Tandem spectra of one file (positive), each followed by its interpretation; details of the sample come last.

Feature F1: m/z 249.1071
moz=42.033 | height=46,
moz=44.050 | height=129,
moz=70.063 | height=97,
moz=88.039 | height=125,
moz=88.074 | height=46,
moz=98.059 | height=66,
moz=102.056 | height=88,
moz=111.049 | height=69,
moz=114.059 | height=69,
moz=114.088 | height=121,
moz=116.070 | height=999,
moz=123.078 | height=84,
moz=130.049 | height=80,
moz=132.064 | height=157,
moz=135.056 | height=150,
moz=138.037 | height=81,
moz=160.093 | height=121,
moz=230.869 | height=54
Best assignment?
Fragments: 116.070 C5H10NO2+, 44.050 C2H6N+. C9H17N2O6+; most likely C9H16N2O6 as [M+H]+. No structure assigned.
Structure candidates for C9H16N2O6 [M+H]+, most likely first: 2-[2-[bis(carboxymethyl)amino]ethyl-methylamino]acetic acid, CN(CCN(CC(=O)O)CC(=O)O)CC(=O)O (0.44) | 2-[3-[bis(carboxymethyl)amino]propylamino]acetic acid, O=C(O)CNCCCN(CC(=O)O)CC(=O)O (0.04) | something else (0.52)

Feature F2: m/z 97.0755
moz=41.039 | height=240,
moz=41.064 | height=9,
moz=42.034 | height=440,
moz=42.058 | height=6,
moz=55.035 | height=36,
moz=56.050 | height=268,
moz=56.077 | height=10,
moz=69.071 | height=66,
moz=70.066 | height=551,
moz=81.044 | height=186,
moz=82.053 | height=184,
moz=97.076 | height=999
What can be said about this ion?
Assigned ions: 70.066 C4H8N+, 56.050 C3H6N+, 42.034 C2H4N+, 41.039 C3H5+. Composition C5H9N2+; not identified further.

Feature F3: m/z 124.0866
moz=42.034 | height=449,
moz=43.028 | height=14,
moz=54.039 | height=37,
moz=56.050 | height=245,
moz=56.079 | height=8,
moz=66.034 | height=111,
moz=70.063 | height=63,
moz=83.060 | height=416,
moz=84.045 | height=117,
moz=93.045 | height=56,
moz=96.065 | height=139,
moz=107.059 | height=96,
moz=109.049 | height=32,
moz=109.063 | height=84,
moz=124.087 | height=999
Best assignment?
Composition C6H10N3+; not identified further.

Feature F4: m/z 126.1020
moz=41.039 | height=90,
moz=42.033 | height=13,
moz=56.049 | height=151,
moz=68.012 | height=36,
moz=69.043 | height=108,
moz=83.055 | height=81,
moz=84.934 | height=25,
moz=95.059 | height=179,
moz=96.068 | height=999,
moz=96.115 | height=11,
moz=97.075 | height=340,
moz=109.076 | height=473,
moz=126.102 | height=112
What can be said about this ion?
Main product ions: 109.076 C6H9N2+, 97.075 C5H9N2+, 56.049 C3H6N+. Level 2: 3-methylhistamine | C6H11N3 | [M+H]+ | Cn1cncc1CCN.

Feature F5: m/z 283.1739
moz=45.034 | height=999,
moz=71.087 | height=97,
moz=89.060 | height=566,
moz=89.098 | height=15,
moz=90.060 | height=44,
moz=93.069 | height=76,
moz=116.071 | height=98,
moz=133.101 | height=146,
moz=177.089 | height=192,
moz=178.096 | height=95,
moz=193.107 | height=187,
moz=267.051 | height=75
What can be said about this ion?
Fragment formulas: 193.107 C8H17O5+, 133.101 C10H13+, 89.060 C4H9O2+, 45.034 C2H5O+. Best structure, with high confidence: Hexaethylene glycol, OCCOCCOCCOCCOCCOCCO (C12H26O7, [M+H]+).
Structure candidates for C12H26O7 [M+H]+, most likely first: Hexaethylene glycol, OCCOCCOCCOCCOCCOCCO (0.92) | something else (0.08)

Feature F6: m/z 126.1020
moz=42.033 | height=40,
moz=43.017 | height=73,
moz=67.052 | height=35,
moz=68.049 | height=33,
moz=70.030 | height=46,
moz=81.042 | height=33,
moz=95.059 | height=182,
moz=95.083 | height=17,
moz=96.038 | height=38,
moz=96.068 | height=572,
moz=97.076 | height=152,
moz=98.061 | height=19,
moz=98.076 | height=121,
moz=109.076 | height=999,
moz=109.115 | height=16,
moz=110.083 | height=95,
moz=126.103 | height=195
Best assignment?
Neutral losses: H3N (ammonia) to 109.076. Putatively 3-methylhistamine (C6H11N3, [M+H]+): Cn1cncc1CCN.

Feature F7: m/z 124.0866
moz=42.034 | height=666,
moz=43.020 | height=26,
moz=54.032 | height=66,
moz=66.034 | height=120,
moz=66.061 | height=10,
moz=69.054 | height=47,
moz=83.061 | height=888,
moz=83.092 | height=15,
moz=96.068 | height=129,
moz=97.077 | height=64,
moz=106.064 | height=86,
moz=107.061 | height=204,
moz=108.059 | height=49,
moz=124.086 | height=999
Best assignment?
Composition C6H10N3+; not identified further.

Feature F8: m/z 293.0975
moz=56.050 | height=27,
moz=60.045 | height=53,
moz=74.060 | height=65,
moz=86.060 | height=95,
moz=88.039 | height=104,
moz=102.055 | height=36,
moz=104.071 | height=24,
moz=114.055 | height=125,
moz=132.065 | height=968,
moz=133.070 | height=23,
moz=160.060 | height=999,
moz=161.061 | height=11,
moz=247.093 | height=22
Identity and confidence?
Fragments: 160.060 C6H10NO4+, 132.065 C5H10NO3+, 114.055 C5H8NO2+, 88.039 C3H6NO2+. C10H16N2O8, seen as [M+H]+. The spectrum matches EDTA, OC(=O)CN(CCN(CC(=O)O)CC(=O)O)CC(=O)O (MSI level 2).

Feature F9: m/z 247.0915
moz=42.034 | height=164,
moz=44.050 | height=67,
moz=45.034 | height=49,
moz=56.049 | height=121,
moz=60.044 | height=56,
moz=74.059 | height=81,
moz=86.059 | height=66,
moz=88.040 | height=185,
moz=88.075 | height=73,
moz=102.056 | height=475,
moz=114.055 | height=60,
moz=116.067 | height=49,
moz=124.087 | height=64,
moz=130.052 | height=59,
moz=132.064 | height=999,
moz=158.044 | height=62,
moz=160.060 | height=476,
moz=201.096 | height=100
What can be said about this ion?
Assigned ions: 160.060 C6H10NO4+, 132.064 C5H10NO3+, 102.056 C4H8NO2+, 88.040 C3H6NO2+. Composition C9H15N2O6+; not identified further. Class: Carboxylic acids and derivatives.
Structure candidates, most likely first: O=C(O)CN(CO)CCN(CC(=O)O)CC(=O)O as [M+H-H2O]+ (0.17) | C=[N+](CCN(CC(=O)O)CC(=O)O)CC(=O)O as [M]+ (0.06) | something else (0.77)

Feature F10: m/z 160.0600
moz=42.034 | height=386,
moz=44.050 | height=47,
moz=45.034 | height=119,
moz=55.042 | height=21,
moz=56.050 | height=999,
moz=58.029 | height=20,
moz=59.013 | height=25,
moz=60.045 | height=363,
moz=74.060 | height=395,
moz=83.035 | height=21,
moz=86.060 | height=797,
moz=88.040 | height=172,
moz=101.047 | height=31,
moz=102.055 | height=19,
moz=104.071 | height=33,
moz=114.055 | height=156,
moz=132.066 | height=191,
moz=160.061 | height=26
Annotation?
Composition C6H10NO4+; not identified further.

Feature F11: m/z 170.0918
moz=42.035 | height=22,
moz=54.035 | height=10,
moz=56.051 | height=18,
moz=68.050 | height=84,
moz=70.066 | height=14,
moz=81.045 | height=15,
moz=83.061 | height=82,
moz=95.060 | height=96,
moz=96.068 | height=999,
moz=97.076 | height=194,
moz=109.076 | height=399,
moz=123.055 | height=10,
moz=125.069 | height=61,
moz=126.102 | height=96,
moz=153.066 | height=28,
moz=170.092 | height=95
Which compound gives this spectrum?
[M+H]+ of 3-methylhistidine (C7H11N3O2); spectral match. c1(CC(N)C(=O)O)cncn1C Could also be 1-Methyl-L-histidine (Cn1cnc(CC(N)C(=O)O)c1).

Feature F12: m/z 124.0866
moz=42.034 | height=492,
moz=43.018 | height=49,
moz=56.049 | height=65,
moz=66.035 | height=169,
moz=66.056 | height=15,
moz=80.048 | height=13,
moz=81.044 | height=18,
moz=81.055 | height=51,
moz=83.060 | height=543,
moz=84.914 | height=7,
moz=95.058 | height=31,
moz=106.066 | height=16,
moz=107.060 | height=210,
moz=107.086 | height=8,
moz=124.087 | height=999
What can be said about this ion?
Peaks explained: 107.060 C6H7N2+, 83.060 C4H7N2+, 66.035 C4H4N+, 56.049 C3H6N+, 42.034 C2H4N+. Composition C6H10N3+; not identified further.

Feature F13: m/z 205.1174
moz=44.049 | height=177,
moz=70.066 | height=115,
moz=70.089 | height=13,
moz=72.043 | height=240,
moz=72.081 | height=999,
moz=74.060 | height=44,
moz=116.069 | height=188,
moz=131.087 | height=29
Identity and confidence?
Assigned ions: 74.060 C3H8NO+, 72.081 C4H10N+, 44.049 C2H6N+. C8H17N2O4+; most likely C8H16N2O4 as [M+H]+. No structure assigned.

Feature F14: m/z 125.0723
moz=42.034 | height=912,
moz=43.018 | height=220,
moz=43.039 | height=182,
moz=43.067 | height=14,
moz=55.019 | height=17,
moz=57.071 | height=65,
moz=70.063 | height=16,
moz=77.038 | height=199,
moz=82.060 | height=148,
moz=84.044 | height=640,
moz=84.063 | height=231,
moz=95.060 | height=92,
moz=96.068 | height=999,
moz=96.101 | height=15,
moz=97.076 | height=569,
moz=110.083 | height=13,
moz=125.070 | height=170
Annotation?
Assigned ions: 97.076 C5H9N2+, 84.044 C4H6NO+, 42.034 C2H4N+. Composition C6H9N2O+; not identified further.

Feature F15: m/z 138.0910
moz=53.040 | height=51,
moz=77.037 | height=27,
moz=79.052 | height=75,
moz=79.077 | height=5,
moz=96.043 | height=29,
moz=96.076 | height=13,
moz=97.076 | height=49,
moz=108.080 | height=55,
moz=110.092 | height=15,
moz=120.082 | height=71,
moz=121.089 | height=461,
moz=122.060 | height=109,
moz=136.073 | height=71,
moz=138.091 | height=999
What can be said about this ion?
Assigned ions: 122.060 C7H8NO+, 120.082 C8H10N+, 108.080 C7H10N+. Composition C8H12NO+; not identified further.
Structure candidates, most likely first: 2,4,6-Trimethylpyridine 1-oxide, Cc1cc(C)[n+]([O-])c(C)c1 as [M+H]+ (0.11) | 1-hydroxy-3,4,5-trimethylpyridin-1-ium, Cc1c[n+](O)cc(C)c1C as [M]+ (0.10) | 1-hydroxy-2,3,6-trimethylpyridin-1-ium, Cc1ccc(C)[n+](O)c1C as [M]+ (0.09) | 1-hydroxy-2,3,4-trimethylpyridin-1-ium, Cc1cc[n+](O)c(C)c1C as [M]+ (0.05) | something else (0.65)

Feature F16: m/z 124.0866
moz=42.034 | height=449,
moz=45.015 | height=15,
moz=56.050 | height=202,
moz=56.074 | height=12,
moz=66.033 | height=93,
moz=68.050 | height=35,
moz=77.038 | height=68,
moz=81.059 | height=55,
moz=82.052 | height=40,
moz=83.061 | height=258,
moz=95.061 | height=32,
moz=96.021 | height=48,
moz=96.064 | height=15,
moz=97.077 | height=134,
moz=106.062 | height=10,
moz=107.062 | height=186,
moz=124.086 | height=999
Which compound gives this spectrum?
Main product ions: 83.061 C4H7N2+, 42.034 C2H4N+. Composition C6H10N3+; not identified further.

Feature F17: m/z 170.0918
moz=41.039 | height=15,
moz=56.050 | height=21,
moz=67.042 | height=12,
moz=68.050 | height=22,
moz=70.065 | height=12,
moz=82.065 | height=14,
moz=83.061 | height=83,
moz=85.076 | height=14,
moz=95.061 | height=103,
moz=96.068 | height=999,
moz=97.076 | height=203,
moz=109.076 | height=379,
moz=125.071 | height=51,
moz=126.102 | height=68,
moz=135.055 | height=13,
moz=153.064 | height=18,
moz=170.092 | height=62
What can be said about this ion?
Losses: C2H5NO2 (glycine) to 95.061. Putatively 3-methylhistidine (C7H11N3O2, [M+H]+): Cn1cncc1CC(N)C(=O)O The isomer 1-Methyl-L-histidine (Cn1cnc(CC(N)C(=O)O)c1) fits about as well.

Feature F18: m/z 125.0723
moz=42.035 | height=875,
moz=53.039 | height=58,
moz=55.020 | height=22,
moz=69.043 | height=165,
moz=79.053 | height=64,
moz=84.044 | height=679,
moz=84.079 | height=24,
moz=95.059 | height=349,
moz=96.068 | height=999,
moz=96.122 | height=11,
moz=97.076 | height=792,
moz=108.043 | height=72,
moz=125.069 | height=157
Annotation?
Fragment formulas: 97.076 C5H9N2+, 95.059 C5H7N2+, 84.044 C4H6NO+, 42.035 C2H4N+. Composition C6H9N2O+; not identified further.

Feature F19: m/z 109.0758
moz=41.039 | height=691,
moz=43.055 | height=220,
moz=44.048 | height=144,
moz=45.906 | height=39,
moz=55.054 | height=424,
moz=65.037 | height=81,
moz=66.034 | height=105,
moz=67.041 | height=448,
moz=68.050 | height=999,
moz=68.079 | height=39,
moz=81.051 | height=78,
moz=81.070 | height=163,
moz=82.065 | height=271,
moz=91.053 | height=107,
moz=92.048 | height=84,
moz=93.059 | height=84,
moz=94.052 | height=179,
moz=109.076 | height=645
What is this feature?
Assigned ions: 68.050 C4H6N+, 41.039 C3H5+. Composition C6H9N2+; not identified further.

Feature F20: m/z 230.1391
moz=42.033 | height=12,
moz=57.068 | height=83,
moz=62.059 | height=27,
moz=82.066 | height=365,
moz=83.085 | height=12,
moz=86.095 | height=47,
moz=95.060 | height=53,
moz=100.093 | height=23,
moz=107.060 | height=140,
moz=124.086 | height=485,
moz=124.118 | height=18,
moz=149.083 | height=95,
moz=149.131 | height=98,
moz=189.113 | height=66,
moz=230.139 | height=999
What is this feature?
Fragment formulas: 189.113 C10H13N4+, 124.086 C6H10N3+, 107.060 C6H7N2+, 95.060 C5H7N2+, 82.066 C5H8N+. Composition C12H16N5+; not identified further. Class: Diazines.

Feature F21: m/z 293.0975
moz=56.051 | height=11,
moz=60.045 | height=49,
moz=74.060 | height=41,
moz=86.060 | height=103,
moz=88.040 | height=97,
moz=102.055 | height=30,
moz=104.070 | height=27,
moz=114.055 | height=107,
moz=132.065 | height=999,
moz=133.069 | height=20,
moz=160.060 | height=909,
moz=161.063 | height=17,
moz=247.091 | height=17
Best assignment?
Assigned ions: 160.060 C6H10NO4+, 132.065 C5H10NO3+, 114.055 C5H8NO2+. C10H16N2O8, seen as [M+H]+. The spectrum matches EDTA, O=C(O)CN(CCN(CC(=O)O)CC(=O)O)CC(=O)O (MSI level 2).

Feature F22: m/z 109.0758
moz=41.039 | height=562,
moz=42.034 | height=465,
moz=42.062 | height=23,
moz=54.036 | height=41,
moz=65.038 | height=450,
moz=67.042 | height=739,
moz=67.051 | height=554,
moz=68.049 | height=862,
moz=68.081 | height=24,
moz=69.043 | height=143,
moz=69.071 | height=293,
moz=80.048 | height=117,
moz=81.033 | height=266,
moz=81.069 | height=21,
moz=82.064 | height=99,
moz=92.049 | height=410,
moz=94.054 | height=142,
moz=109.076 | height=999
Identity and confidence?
Fragments: 68.049 C4H6N+, 65.038 C5H5+, 42.034 C2H4N+, 41.039 C3H5+. Composition C6H9N2+; not identified further.

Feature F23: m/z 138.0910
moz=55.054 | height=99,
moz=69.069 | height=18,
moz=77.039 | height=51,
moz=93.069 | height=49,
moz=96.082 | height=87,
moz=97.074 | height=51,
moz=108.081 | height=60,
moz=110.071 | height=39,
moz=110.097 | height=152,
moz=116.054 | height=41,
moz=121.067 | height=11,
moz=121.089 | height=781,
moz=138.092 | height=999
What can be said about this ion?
Assigned ions: 110.097 C7H12N+, 108.081 C7H10N+, 93.069 C7H9+, 77.039 C6H5+, 55.054 C4H7+. Composition C8H12NO+; not identified further.
Structure candidates, most likely first: 1-hydroxy-3,4,5-trimethylpyridin-1-ium, Cc1c[n+](O)cc(C)c1C as [M]+ (0.05) | N-(2,6-dimethylphenyl)hydroxylamine, Cc1cccc(C)c1NO as [M+H]+ (0.05) | 1-hydroxy-2,4,6-trimethylpyridin-1-ium, Cc1cc(C)[n+](O)c(C)c1 as [M]+ (0.04) | something else (0.86)

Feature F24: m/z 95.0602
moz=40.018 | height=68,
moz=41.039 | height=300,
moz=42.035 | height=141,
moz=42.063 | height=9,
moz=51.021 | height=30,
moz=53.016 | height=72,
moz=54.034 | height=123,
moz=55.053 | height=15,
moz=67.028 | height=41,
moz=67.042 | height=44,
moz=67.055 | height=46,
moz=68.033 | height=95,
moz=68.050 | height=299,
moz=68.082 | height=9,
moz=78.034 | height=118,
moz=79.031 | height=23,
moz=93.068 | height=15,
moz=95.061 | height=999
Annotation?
Assigned ions: 68.050 C4H6N+, 54.034 C3H4N+, 41.039 C3H5+. Composition C5H7N2+; not identified further.

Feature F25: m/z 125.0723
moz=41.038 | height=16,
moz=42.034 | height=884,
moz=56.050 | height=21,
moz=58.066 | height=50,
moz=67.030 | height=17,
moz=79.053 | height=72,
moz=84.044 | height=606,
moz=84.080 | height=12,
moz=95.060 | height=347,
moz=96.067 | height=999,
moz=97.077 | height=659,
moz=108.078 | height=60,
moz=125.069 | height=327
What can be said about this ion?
Fragments: 84.044 C4H6NO+, 42.034 C2H4N+. Composition C6H9N2O+; not identified further.

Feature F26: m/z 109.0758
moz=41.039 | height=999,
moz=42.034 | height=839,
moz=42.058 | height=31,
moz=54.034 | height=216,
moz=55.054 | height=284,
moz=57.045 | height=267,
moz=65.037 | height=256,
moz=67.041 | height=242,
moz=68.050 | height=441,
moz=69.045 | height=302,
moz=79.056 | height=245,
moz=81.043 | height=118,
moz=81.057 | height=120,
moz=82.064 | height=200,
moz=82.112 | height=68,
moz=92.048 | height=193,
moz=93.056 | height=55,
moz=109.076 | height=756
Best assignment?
Composition C6H9N2+; not identified further. May be an in-source fragment.

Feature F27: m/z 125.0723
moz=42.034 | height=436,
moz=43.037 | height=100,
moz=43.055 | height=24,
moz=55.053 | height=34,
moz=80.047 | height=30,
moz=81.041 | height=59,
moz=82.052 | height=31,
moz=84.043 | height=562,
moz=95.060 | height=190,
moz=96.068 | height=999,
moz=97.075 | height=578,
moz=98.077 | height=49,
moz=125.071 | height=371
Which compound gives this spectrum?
Fragments: 97.075 C5H9N2+, 95.060 C5H7N2+, 84.043 C4H6NO+, 42.034 C2H4N+. Composition C6H9N2O+; not identified further.

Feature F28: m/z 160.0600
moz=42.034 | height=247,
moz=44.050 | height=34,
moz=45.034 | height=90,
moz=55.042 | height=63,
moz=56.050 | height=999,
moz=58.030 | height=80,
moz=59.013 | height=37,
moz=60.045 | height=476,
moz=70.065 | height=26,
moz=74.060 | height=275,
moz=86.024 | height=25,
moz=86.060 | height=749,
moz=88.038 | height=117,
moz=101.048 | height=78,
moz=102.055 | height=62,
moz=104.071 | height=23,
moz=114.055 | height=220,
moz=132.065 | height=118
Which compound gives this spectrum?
Assigned ions: 86.060 C4H8NO+, 56.050 C3H6N+. Composition C6H10NO4+; not identified further.

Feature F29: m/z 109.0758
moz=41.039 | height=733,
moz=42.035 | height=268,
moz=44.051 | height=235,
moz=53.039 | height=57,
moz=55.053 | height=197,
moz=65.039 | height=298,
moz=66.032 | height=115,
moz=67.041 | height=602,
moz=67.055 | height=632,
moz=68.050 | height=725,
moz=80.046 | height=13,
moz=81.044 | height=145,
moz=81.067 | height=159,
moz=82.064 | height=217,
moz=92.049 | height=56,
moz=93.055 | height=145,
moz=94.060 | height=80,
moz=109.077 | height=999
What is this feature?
Fragment formulas: 68.050 C4H6N+, 67.055 C5H7+, 41.039 C3H5+. Composition C6H9N2+; not identified further.

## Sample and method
Organism: Homo sapiens
MS platform: 6545 Q-TOF LC/MS
Data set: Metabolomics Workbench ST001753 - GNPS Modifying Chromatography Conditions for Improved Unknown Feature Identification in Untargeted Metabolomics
Keywords: GNPS
